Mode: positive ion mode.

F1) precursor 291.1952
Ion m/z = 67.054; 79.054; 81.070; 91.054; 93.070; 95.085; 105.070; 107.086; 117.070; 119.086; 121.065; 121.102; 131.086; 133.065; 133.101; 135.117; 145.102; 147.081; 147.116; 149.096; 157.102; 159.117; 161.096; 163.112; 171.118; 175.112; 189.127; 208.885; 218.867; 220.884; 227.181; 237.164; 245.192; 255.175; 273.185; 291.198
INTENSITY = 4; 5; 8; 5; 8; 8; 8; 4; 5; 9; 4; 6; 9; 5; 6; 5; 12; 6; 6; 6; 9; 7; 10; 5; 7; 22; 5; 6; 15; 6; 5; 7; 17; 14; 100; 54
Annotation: Unassigned. Eluted at 616 s. Energy setting: 32.

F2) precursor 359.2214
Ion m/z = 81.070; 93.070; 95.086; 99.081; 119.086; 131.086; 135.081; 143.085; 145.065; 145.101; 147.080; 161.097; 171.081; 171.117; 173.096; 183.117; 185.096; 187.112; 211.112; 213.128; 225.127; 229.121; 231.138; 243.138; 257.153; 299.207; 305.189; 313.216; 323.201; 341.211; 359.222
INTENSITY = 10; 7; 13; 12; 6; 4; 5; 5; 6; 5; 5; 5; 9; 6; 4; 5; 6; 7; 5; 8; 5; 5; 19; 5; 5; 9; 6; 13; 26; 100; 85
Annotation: The ion is C22H31O4+. Confidence 1.00. Eluted at 607 s. Energy setting: 32.
Annotated peaks: m/z 359.222 precursor | m/z 341.211 C22H29O3+ loss of H2O | m/z 323.201 C22H27O2+ loss of 2 H2O | m/z 313.216 C21H29O2+ loss of CH2O2 | m/z 257.153 C17H21O2+ | m/z 243.138 C16H19O2+ | m/z 231.138 C15H19O2+ | m/z 225.127 C16H17O+ | m/z 213.128 C15H17O+ | m/z 211.112 C15H15O+ | m/z 187.112 C13H15O+ | m/z 185.096 C13H13O+ | m/z 183.117 C14H15+ | m/z 173.096 C12H13O+ | m/z 171.117 C13H15+ | m/z 171.081 C12H11O+ | m/z 161.097 C11H13O+ | m/z 147.080 C10H11O+ | m/z 145.101 C11H13+ | m/z 145.065 C10H9O+ | m/z 143.085 C11H11+ | m/z 135.081 C9H11O+ | m/z 131.086 C10H11+ | m/z 119.086 C9H11+ | m/z 99.081 C6H11O+ | m/z 95.086 C7H11+ | m/z 93.070 C7H9+ | m/z 81.070 C6H9+

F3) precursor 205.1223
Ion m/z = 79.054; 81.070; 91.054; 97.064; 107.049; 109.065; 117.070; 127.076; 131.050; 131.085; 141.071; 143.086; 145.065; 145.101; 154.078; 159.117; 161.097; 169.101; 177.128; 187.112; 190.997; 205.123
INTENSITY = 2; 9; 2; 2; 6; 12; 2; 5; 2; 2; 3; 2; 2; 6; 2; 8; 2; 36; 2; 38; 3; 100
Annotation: The ion is C13H17O2+. Confidence 0.99. Eluted at 611 s. Energy setting: 32.
Annotated peaks: m/z 205.123 precursor | m/z 187.112 C13H15O+ loss of H2O | m/z 177.128 C12H17O+ loss of CO | m/z 169.101 C13H13+ loss of 2 H2O | m/z 161.097 C11H13O+ loss of C2H4O | m/z 159.117 C12H15+ loss of CH2O2 | m/z 145.101 C11H13+ loss of C2H4O2 | m/z 145.065 C10H9O+ loss of C3H8O | m/z 143.086 C11H11+ loss of C2H6O2 | m/z 141.071 C11H9+ loss of C2H8O2 | m/z 131.085 C10H11+ loss of C3H6O2 | m/z 131.050 C9H7O+ loss of C4H10O | m/z 127.076 C7H11O2+ loss of C6H6 | m/z 117.070 C9H9+ loss of C4H8O2 | m/z 109.065 C7H9O+ loss of C6H8O | m/z 107.049 C7H7O+ loss of C6H10O | m/z 97.064 C6H9O+ | m/z 91.054 C7H7+ | m/z 81.070 C6H9+ | m/z 79.054 C6H7+

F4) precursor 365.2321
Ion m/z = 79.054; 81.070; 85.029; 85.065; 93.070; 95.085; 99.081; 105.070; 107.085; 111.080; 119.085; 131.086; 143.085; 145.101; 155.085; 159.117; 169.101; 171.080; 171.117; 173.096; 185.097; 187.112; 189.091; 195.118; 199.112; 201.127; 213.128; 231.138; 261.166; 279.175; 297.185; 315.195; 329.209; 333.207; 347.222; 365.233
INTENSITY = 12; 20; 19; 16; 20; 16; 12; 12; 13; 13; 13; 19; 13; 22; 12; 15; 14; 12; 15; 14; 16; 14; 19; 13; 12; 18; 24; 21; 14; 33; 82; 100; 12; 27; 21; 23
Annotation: The ion is C21H33O5+. Confidence 0.99. Eluted at 621 s. Energy setting: 32.
Annotated peaks: m/z 365.233 precursor | m/z 347.222 C21H31O4+ loss of H2O | m/z 333.207 C20H29O4+ loss of CH4O | m/z 315.195 C20H27O3+ loss of CH6O2 | m/z 297.185 C20H25O2+ loss of CH8O3 | m/z 279.175 C20H23O+ loss of CH10O4 | m/z 231.138 C15H19O2+ | m/z 201.127 C14H17O+ | m/z 199.112 C14H15O+ | m/z 195.118 C15H15+ | m/z 189.091 C12H13O2+ | m/z 187.112 C13H15O+ | m/z 185.097 C13H13O+ | m/z 173.096 C12H13O+ | m/z 171.117 C13H15+ | m/z 171.080 C12H11O+ | m/z 169.101 C13H13+ | m/z 159.117 C12H15+ | m/z 155.085 C12H11+ | m/z 145.101 C11H13+ | m/z 143.085 C11H11+ | m/z 131.086 C10H11+ | m/z 119.085 C9H11+ | m/z 111.080 C7H11O+ | m/z 107.085 C8H11+ | m/z 105.070 C8H9+ | m/z 99.081 C6H11O+ | m/z 95.085 C7H11+ | m/z 93.070 C7H9+ | m/z 85.065 C5H9O+ | m/z 85.029 C4H5O2+ | m/z 81.070 C6H9+ | m/z 79.054 C6H7+

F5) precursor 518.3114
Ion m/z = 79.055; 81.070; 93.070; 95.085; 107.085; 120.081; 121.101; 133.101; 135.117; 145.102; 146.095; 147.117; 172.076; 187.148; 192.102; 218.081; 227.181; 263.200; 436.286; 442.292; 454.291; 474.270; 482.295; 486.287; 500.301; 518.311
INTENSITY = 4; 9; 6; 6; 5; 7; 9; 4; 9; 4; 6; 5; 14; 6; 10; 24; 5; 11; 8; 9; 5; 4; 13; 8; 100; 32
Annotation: Likely formula C29H43NO7 ([M+H]+, ion C29H44NO7+). Confidence 0.84. Eluted at 610 s. Energy setting: 32.
Annotated peaks: m/z 518.311 precursor | m/z 500.301 C29H42NO6+ loss of H2O | m/z 486.287 C28H40NO6+ loss of CH4O | m/z 436.286 C28H38NO3+ loss of CH6O4 | m/z 263.200 C17H27O2+ | m/z 218.081 C12H12NO3+ | m/z 192.102 C11H14NO2+ | m/z 187.148 C14H19+ | m/z 172.076 C11H10NO+ | m/z 147.117 C11H15+ | m/z 145.102 C11H13+ | m/z 135.117 C10H15+ | m/z 133.101 C10H13+ | m/z 121.101 C9H13+ | m/z 120.081 C8H10N+ | m/z 107.085 C8H11+ | m/z 95.085 C7H11+ | m/z 93.070 C7H9+ | m/z 81.070 C6H9+ | m/z 79.055 C6H7+

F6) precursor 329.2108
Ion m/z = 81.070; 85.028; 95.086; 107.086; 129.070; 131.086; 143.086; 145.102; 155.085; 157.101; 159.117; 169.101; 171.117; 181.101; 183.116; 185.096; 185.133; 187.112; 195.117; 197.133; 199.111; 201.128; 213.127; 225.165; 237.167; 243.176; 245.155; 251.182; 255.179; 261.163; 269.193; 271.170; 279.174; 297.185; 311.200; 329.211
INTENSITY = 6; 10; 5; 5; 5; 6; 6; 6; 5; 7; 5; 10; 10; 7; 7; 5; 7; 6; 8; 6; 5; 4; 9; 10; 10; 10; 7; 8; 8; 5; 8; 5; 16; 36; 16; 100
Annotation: The ion is C21H29O3+. Confidence 1.00. Eluted at 621 s. Energy setting: 32.
Annotated peaks: m/z 329.211 precursor | m/z 311.200 C21H27O2+ loss of H2O | m/z 297.185 C20H25O2+ loss of CH4O | m/z 279.174 C20H23O+ loss of CH6O2 | m/z 271.170 C18H23O2+ loss of C3H6O | m/z 261.163 C20H21+ loss of CH8O3 | m/z 245.155 C16H21O2+ loss of C5H8O | m/z 225.165 C17H21+ | m/z 213.127 C15H17O+ | m/z 201.128 C14H17O+ | m/z 199.111 C14H15O+ | m/z 197.133 C15H17+ | m/z 195.117 C15H15+ | m/z 187.112 C13H15O+ | m/z 185.133 C14H17+ | m/z 185.096 C13H13O+ | m/z 183.116 C14H15+ | m/z 181.101 C14H13+ | m/z 171.117 C13H15+ | m/z 169.101 C13H13+ | m/z 159.117 C12H15+ | m/z 157.101 C12H13+ | m/z 155.085 C12H11+ | m/z 145.102 C11H13+ | m/z 143.086 C11H11+ | m/z 131.086 C10H11+ | m/z 129.070 C10H9+ | m/z 107.086 C8H11+ | m/z 95.086 C7H11+ | m/z 85.028 C4H5O2+ | m/z 81.070 C6H9+

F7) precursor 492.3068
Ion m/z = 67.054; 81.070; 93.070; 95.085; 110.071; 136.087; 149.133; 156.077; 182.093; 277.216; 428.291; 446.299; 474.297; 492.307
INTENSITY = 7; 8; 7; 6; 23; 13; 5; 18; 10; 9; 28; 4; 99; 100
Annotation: The ion is C26H42N3O6+. Confidence 0.95. Eluted at 609 s. Energy setting: 32.
Annotated peaks: m/z 492.307 precursor | m/z 474.297 C26H40N3O5+ loss of H2O | m/z 428.291 C25H38N3O3+ loss of CH2O2 + H2O | m/z 277.216 C18H29O2+ | m/z 182.093 C8H12N3O2+ | m/z 156.077 C6H10N3O2+ | m/z 149.133 C11H17+ | m/z 136.087 C7H10N3+ | m/z 110.071 C5H8N3+ | m/z 95.085 C7H11+ | m/z 93.070 C7H9+ | m/z 81.070 C6H9+ | m/z 67.054 C5H7+

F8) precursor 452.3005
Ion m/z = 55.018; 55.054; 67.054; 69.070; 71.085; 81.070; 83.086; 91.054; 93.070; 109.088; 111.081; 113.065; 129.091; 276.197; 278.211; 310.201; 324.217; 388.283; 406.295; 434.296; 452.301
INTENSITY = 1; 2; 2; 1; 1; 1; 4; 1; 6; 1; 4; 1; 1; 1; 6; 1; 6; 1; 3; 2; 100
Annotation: The ion is C25H42NO6+. Confidence 0.95. Eluted at 616 s. Energy setting: 32.
Annotated peaks: m/z 452.301 precursor | m/z 406.295 C24H40NO4+ loss of CH2O2 | m/z 324.217 C18H30NO4+ | m/z 310.201 C17H28NO4+ | m/z 278.211 C17H28NO2+ | m/z 276.197 C17H26NO2+ | m/z 129.091 C7H13O2+ | m/z 111.081 C7H11O+ | m/z 93.070 C7H9+ | m/z 91.054 C7H7+ | m/z 83.086 C6H11+ | m/z 81.070 C6H9+ | m/z 71.085 C5H11+ | m/z 69.070 C5H9+ | m/z 67.054 C5H7+ | m/z 55.054 C4H7+ | m/z 55.018 C3H3O+

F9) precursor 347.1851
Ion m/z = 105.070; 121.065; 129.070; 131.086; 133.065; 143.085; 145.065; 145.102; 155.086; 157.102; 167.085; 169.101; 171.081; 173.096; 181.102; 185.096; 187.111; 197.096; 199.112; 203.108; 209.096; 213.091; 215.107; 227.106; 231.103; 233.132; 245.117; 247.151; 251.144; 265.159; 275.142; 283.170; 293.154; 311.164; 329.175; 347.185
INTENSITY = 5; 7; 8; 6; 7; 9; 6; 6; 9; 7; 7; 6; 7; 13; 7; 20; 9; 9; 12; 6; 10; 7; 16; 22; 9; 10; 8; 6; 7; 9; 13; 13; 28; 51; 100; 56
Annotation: The ion is C20H27O5+. Confidence 1.00. Eluted at 607 s. Energy setting: 32.
Annotated peaks: m/z 347.185 precursor | m/z 329.175 C20H25O4+ loss of H2O | m/z 311.164 C20H23O3+ loss of 2 H2O | m/z 293.154 C20H21O2+ loss of 3 H2O | m/z 283.170 C19H23O2+ loss of CH2O2 + H2O | m/z 275.142 C20H19O+ loss of H8O4 | m/z 265.159 C19H21O+ loss of CH6O4 | m/z 251.144 C18H19O+ loss of C2H8O4 | m/z 245.117 C15H17O3+ | m/z 227.106 C15H15O2+ | m/z 215.107 C14H15O2+ | m/z 213.091 C14H13O2+ | m/z 199.112 C14H15O+ | m/z 197.096 C14H13O+ | m/z 187.111 C13H15O+ | m/z 185.096 C13H13O+ | m/z 181.102 C14H13+ | m/z 173.096 C12H13O+ | m/z 171.081 C12H11O+ | m/z 169.101 C13H13+ | m/z 167.085 C13H11+ | m/z 157.102 C12H13+ | m/z 155.086 C12H11+ | m/z 145.102 C11H13+ | m/z 145.065 C10H9O+ | m/z 143.085 C11H11+ | m/z 133.065 C9H9O+ | m/z 131.086 C10H11+ | m/z 129.070 C10H9+ | m/z 121.065 C8H9O+ | m/z 105.070 C8H9+

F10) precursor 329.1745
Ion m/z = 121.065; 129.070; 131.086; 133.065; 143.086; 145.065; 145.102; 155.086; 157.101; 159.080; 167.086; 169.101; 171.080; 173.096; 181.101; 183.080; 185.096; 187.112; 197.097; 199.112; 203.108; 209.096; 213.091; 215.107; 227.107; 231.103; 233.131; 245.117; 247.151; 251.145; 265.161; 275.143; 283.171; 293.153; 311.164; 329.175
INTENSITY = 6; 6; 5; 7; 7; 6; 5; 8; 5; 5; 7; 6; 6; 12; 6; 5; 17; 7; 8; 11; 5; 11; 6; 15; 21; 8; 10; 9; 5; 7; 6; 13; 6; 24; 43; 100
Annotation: The ion is C20H25O4+. Confidence 1.00. Eluted at 608 s. Energy setting: 32.
Annotated peaks: m/z 329.175 precursor | m/z 311.164 C20H23O3+ loss of H2O | m/z 293.153 C20H21O2+ loss of 2 H2O | m/z 275.143 C20H19O+ loss of 3 H2O | m/z 245.117 C15H17O3+ loss of C5H8O | m/z 231.103 C14H15O3+ loss of C6H10O | m/z 227.107 C15H15O2+ | m/z 215.107 C14H15O2+ | m/z 213.091 C14H13O2+ | m/z 209.096 C15H13O+ | m/z 203.108 C13H15O2+ | m/z 199.112 C14H15O+ | m/z 197.097 C14H13O+ | m/z 187.112 C13H15O+ | m/z 185.096 C13H13O+ | m/z 183.080 C13H11O+ | m/z 181.101 C14H13+ | m/z 173.096 C12H13O+ | m/z 171.080 C12H11O+ | m/z 169.101 C13H13+ | m/z 167.086 C13H11+ | m/z 159.080 C11H11O+ | m/z 157.101 C12H13+ | m/z 155.086 C12H11+ | m/z 145.102 C11H13+ | m/z 145.065 C10H9O+ | m/z 143.086 C11H11+ | m/z 133.065 C9H9O+ | m/z 131.086 C10H11+ | m/z 129.070 C10H9+ | m/z 121.065 C8H9O+

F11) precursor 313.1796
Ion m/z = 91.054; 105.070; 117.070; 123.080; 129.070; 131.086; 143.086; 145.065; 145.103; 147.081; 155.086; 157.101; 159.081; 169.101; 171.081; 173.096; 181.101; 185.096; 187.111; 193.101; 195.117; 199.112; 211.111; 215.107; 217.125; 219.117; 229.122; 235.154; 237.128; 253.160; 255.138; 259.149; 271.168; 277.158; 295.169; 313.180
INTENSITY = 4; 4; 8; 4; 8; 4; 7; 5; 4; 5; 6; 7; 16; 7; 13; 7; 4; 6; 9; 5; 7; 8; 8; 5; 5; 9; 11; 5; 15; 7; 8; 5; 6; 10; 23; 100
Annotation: The ion is C20H25O3+. Confidence 0.99. Eluted at 613 s. Energy setting: 32.
Annotated peaks: m/z 313.180 precursor | m/z 295.169 C20H23O2+ loss of H2O | m/z 277.158 C20H21O+ loss of 2 H2O | m/z 259.149 C20H19+ loss of 3 H2O | m/z 255.138 C17H19O2+ loss of C3H6O | m/z 237.128 C17H17O+ loss of C3H8O2 | m/z 229.122 C15H17O2+ loss of C5H8O | m/z 219.117 C17H15+ loss of C3H10O3 | m/z 215.107 C14H15O2+ loss of C6H10O | m/z 211.111 C15H15O+ | m/z 199.112 C14H15O+ | m/z 195.117 C15H15+ | m/z 193.101 C15H13+ | m/z 187.111 C13H15O+ | m/z 185.096 C13H13O+ | m/z 181.101 C14H13+ | m/z 173.096 C12H13O+ | m/z 171.081 C12H11O+ | m/z 169.101 C13H13+ | m/z 159.081 C11H11O+ | m/z 157.101 C12H13+ | m/z 155.086 C12H11+ | m/z 147.081 C10H11O+ | m/z 145.065 C10H9O+ | m/z 143.086 C11H11+ | m/z 131.086 C10H11+ | m/z 129.070 C10H9+ | m/z 123.080 C8H11O+ | m/z 117.070 C9H9+ | m/z 105.070 C8H9+ | m/z 91.054 C7H7+

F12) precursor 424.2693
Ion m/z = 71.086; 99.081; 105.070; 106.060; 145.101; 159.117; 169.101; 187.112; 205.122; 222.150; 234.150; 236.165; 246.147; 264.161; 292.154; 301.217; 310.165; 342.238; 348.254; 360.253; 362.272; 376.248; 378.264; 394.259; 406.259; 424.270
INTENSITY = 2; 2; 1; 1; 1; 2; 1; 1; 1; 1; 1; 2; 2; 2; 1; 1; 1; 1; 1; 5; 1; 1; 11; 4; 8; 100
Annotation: The ion is C23H38NO6+. Confidence 0.99. Eluted at 618 s. Energy setting: 32.
Annotated peaks: m/z 424.270 precursor | m/z 406.259 C23H36NO5+ loss of H2O | m/z 394.259 C22H36NO5+ loss of CH2O | m/z 378.264 C22H36NO4+ loss of CH2O2 | m/z 376.248 C22H34NO4+ loss of CH4O2 | m/z 360.253 C22H34NO3+ loss of CH2O2 + H2O | m/z 348.254 C21H34NO3+ loss of C2H4O3 | m/z 310.165 C16H24NO5+ | m/z 301.217 C20H29O2+ | m/z 292.154 C16H22NO4+ | m/z 264.161 C15H22NO3+ | m/z 236.165 C14H22NO2+ | m/z 234.150 C14H20NO2+ | m/z 205.122 C13H17O2+ | m/z 187.112 C13H15O+ | m/z 169.101 C13H13+ | m/z 159.117 C12H15+ | m/z 145.101 C11H13+ | m/z 105.070 C8H9+ | m/z 99.081 C6H11O+ | m/z 71.086 C5H11+

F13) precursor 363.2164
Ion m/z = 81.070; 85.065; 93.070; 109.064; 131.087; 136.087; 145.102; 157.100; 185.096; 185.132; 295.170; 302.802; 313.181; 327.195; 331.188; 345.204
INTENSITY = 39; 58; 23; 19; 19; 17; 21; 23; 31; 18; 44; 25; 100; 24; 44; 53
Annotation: The ion is C21H31O5+. Confidence 0.95. Eluted at 613 s. Energy setting: 32.
Annotated peaks: m/z 327.195 C21H27O3+ loss of 2 H2O | m/z 313.181 C20H25O3+ loss of CH6O2 | m/z 295.170 C20H23O2+ loss of CH8O3 | m/z 185.132 C14H17+ | m/z 185.096 C13H13O+ | m/z 157.100 C12H13+ | m/z 109.064 C7H9O+ | m/z 93.070 C7H9+ | m/z 85.065 C5H9O+ | m/z 81.070 C6H9+

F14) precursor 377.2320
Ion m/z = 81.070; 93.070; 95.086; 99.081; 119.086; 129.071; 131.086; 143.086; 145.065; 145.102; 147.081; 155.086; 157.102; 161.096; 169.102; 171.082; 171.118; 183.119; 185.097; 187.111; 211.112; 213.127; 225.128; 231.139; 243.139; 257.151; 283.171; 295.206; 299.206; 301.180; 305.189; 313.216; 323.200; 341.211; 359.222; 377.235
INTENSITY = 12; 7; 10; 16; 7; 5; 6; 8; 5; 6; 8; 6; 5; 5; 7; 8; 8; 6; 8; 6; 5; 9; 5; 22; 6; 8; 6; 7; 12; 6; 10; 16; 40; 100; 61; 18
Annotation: The ion is C22H33O5+. Confidence 1.00. Eluted at 609 s. Energy setting: 32.
Annotated peaks: m/z 377.235 precursor | m/z 359.222 C22H31O4+ loss of H2O | m/z 341.211 C22H29O3+ loss of 2 H2O | m/z 323.200 C22H27O2+ loss of 3 H2O | m/z 313.216 C21H29O2+ loss of CH2O2 + H2O | m/z 305.189 C22H25O+ loss of H8O4 | m/z 301.180 C19H25O3+ loss of C3H8O2 | m/z 295.206 C21H27O+ loss of CH6O4 | m/z 243.139 C16H19O2+ | m/z 231.139 C15H19O2+ | m/z 213.127 C15H17O+ | m/z 187.111 C13H15O+ | m/z 185.097 C13H13O+ | m/z 171.118 C13H15+ | m/z 169.102 C13H13+ | m/z 161.096 C11H13O+ | m/z 157.102 C12H13+ | m/z 155.086 C12H11+ | m/z 147.081 C10H11O+ | m/z 145.102 C11H13+ | m/z 145.065 C10H9O+ | m/z 143.086 C11H11+ | m/z 131.086 C10H11+ | m/z 119.086 C9H11+ | m/z 99.081 C6H11O+ | m/z 95.086 C7H11+ | m/z 93.070 C7H9+ | m/z 81.070 C6H9+

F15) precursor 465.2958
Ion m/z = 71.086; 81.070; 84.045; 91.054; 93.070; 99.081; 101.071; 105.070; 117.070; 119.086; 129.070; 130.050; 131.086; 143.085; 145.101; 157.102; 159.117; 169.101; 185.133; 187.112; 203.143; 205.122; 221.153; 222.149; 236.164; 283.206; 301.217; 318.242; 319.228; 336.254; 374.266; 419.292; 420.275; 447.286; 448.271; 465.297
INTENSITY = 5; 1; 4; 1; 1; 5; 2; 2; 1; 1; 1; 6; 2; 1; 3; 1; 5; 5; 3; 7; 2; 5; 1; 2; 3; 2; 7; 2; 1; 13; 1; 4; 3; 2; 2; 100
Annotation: Tentative composition C25H41N2O6+. Confidence 0.81. Eluted at 617 s. Energy setting: 32.
Annotated peaks: m/z 465.297 precursor | m/z 448.271 C25H38NO6+ loss of NH3 | m/z 447.286 C25H39N2O5+ loss of H2O | m/z 420.275 C24H38NO5+ loss of CH3NO | m/z 419.292 C24H39N2O4+ loss of CH2O2 | m/z 336.254 C20H34NO3+ | m/z 319.228 C20H31O3+ | m/z 318.242 C20H32NO2+ | m/z 301.217 C20H29O2+ | m/z 283.206 C20H27O+ | m/z 236.164 C14H22NO2+ | m/z 222.149 C13H20NO2+ | m/z 221.153 C14H21O2+ | m/z 205.122 C13H17O2+ | m/z 203.143 C14H19O+ | m/z 187.112 C13H15O+ | m/z 185.133 C14H17+ | m/z 169.101 C13H13+ | m/z 159.117 C12H15+ | m/z 157.102 C12H13+ | m/z 145.101 C11H13+ | m/z 143.085 C11H11+ | m/z 131.086 C10H11+ | m/z 130.050 C5H8NO3+ | m/z 129.070 C10H9+ | m/z 119.086 C9H11+ | m/z 117.070 C9H9+ | m/z 105.070 C8H9+ | m/z 101.071 C4H9N2O+ | m/z 99.081 C6H11O+ | m/z 93.070 C7H9+ | m/z 91.054 C7H7+ | m/z 84.045 C4H6NO+ | m/z 81.070 C6H9+ | m/z 71.086 C5H11+

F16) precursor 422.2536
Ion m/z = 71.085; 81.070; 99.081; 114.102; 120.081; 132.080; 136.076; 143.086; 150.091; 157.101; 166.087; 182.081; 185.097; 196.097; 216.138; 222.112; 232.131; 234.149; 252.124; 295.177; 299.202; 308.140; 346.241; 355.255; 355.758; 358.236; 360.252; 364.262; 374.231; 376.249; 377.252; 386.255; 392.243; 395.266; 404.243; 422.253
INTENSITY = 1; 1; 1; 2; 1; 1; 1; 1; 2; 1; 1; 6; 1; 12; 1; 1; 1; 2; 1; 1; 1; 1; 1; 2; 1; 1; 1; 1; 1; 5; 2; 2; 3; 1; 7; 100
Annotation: The ion is C23H36NO6+. Confidence 0.98. Eluted at 610 s. Energy setting: 32.
Annotated peaks: m/z 422.253 precursor | m/z 404.243 C23H34NO5+ loss of H2O | m/z 392.243 C22H34NO5+ loss of CH2O | m/z 376.249 C22H34NO4+ loss of CH2O2 | m/z 360.252 C22H34NO3+ loss of CH2O3 | m/z 299.202 C20H27O2+ | m/z 252.124 C13H18NO4+ | m/z 234.149 C14H20NO2+ | m/z 222.112 C12H16NO3+ | m/z 216.138 C14H18NO+ | m/z 196.097 C10H14NO3+ | m/z 185.097 C13H13O+ | m/z 182.081 C9H12NO3+ | m/z 166.087 C9H12NO2+ | m/z 157.101 C12H13+ | m/z 150.091 C9H12NO+ | m/z 143.086 C11H11+ | m/z 136.076 C8H10NO+ | m/z 132.080 C9H10N+ | m/z 120.081 C8H10N+ | m/z 99.081 C6H11O+ | m/z 81.070 C6H9+ | m/z 71.085 C5H11+

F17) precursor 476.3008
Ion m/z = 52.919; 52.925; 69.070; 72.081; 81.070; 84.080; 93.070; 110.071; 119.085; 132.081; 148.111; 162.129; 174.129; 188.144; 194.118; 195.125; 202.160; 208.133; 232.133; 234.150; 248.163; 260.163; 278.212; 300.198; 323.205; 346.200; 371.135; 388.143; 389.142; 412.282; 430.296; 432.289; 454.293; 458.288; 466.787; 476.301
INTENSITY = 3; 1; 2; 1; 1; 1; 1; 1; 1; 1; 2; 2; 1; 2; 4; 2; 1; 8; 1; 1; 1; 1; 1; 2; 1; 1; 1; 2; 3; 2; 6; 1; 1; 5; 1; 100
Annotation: The ion is C27H42NO6+. Confidence 0.96. Eluted at 607 s. Energy setting: 32.
Annotated peaks: m/z 476.301 precursor | m/z 430.296 C26H40NO4+ loss of CH2O2 | m/z 412.282 C23H40O6+• | m/z 346.200 C20H28NO4+ | m/z 278.212 C17H28NO2+ | m/z 232.133 C14H18NO2+ | m/z 208.133 C12H18NO2+ | m/z 202.160 C14H20N+ | m/z 195.125 C11H17NO2+• | m/z 194.118 C11H16NO2+ | m/z 188.144 C13H18N+ | m/z 132.081 C9H10N+ | m/z 119.085 C9H11+ | m/z 93.070 C7H9+ | m/z 84.080 C5H10N+ | m/z 81.070 C6H9+ | m/z 72.081 C4H10N+ | m/z 69.070 C5H9+

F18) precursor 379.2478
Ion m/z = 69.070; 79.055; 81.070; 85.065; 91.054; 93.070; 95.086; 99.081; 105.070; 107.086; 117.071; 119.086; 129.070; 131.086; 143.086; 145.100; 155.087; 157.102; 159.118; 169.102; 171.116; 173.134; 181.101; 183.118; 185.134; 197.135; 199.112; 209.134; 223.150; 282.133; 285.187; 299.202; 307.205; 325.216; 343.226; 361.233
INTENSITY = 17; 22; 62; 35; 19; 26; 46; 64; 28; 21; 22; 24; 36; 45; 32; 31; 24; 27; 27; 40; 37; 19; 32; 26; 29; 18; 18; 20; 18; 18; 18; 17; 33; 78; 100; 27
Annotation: The ion is C22H35O5+. Confidence 1.00. Eluted at 608 s. Energy setting: 32.
Annotated peaks: m/z 343.226 C22H31O3+ loss of 2 H2O | m/z 325.216 C22H29O2+ loss of 3 H2O | m/z 307.205 C22H27O+ loss of H8O4 | m/z 299.202 C20H27O2+ loss of C2H8O3 | m/z 199.112 C14H15O+ | m/z 181.101 C14H13+ | m/z 171.116 C13H15+ | m/z 169.102 C13H13+ | m/z 159.118 C12H15+ | m/z 157.102 C12H13+ | m/z 145.100 C11H13+ | m/z 143.086 C11H11+ | m/z 131.086 C10H11+ | m/z 129.070 C10H9+ | m/z 119.086 C9H11+ | m/z 117.071 C9H9+ | m/z 107.086 C8H11+ | m/z 105.070 C8H9+ | m/z 99.081 C6H11O+ | m/z 95.086 C7H11+ | m/z 93.070 C7H9+ | m/z 91.054 C7H7+ | m/z 85.065 C5H9O+ | m/z 81.070 C6H9+ | m/z 79.055 C6H7+ | m/z 69.070 C5H9+

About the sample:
Organism or sample type: Homo sapiens
Instrument: Thermo Q Exactive HF-X Orbitrap
Birth outcome: Not-live birth
Clinical group: low semen quality
Material: seminal plasma
Sample: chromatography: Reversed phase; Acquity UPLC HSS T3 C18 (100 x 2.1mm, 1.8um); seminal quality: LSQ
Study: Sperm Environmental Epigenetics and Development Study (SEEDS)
